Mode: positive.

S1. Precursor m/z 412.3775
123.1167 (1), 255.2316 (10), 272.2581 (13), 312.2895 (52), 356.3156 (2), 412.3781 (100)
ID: C25H50NO3+; most likely C25H49NO3 as [M+H]+. No structure assigned. (p = 0.88). It comes off at 12.9 min.
Peak assignments: 255.2316 C16H31O2+ | 272.2581 C16H34NO2+ | 312.2895 C19H38NO2+ | 356.3156 C21H42NO3+ | 412.3781 C25H50NO3+ precursor
Candidates for C25H49NO3 [M+H]+, with the chance of each: CCCCCCCCCCCCCC(=O)OCCN1C(C)(C)CC(O)CC1(C)C (in silico), p=0.18 | something else, p=0.82

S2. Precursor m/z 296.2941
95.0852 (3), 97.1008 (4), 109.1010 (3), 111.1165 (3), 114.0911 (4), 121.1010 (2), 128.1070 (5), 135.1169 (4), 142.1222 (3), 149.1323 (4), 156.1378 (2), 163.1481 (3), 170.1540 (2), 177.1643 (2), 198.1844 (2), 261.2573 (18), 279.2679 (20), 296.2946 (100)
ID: Composition C19H38NO+; not identified further. (p = 1.00). It comes off at 14.0 min.
Peak assignments: 95.0852 C7H11+ | 97.1008 C7H13+ | 109.1010 C8H13+ | 111.1165 C8H15+ | 114.0911 C6H12NO+ | 121.1010 C9H13+ | 128.1070 C7H14NO+ | 135.1169 C10H15+ | 142.1222 C8H16NO+ | 149.1323 C11H17+ | 156.1378 C9H18NO+ | 170.1540 C10H20NO+ | 198.1844 C12H24NO+ | 261.2573 C19H33+ | 279.2679 C19H35O+ | 296.2946 C19H38NO+ precursor

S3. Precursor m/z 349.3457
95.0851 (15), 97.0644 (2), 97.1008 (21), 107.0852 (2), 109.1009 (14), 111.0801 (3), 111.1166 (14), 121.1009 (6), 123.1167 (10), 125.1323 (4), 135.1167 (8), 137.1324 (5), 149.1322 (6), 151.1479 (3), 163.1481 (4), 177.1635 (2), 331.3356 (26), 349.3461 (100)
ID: Composition C24H45O+; not identified further. (p = 1.00). It comes off at 16.5 min.
Peak assignments: 95.0851 C7H11+ | 97.0644 C6H9O+ | 97.1008 C7H13+ | 107.0852 C8H11+ | 109.1009 C8H13+ | 111.0801 C7H11O+ | 111.1166 C8H15+ | 121.1009 C9H13+ | 123.1167 C9H15+ | 125.1323 C9H17+ | 135.1167 C10H15+ | 137.1324 C10H17+ | 149.1322 C11H17+ | 151.1479 C11H19+ | 163.1481 C12H19+ | 177.1635 C13H21+ | 331.3356 C24H43+ | 349.3461 C24H45O+ precursor

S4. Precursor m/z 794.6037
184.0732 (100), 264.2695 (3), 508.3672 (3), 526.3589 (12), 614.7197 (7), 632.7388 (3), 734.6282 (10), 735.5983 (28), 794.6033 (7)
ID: ether phosphatidylcholine; PC O-38:5; C46H84NO7P; [M+H]+. It comes off at 21.5 min.
Peak assignments: 184.0732 C5H15NO4P+ | 794.6033 C46H85NO7P+ precursor

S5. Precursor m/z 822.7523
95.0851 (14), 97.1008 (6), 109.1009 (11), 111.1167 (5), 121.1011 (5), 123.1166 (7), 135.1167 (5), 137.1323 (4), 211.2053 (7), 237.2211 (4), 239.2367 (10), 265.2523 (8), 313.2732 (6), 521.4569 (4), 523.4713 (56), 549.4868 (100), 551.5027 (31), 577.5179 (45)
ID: [M+NH4]+ of TG 48:1, C51H96O6 (rule-based lipid annotation). It comes off at 27.6 min.
Peak assignments: 95.0851 C7H11+ | 97.1008 C7H13+ | 109.1009 C8H13+ | 111.1167 C8H15+ | 121.1011 C9H13+ | 123.1166 C9H15+ | 135.1167 C10H15+ | 137.1323 C10H17+ | 211.2053 C14H27O+ | 239.2367 C16H31O+ | 265.2523 C18H33O+ | 313.2732 C19H37O3+ | 521.4569 C33H61O4+ | 523.4713 C33H63O4+ | 549.4868 C35H65O4+ | 551.5027 C35H67O4+ | 577.5179 C37H69O4+

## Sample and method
MS platform: LTQ Velos ETD
Preparation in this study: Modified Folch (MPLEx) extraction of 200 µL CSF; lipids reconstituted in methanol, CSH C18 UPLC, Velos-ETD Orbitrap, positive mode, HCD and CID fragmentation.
Method: lipidomics LC-MS/MS positive mode
Run type: pooled QC
Project: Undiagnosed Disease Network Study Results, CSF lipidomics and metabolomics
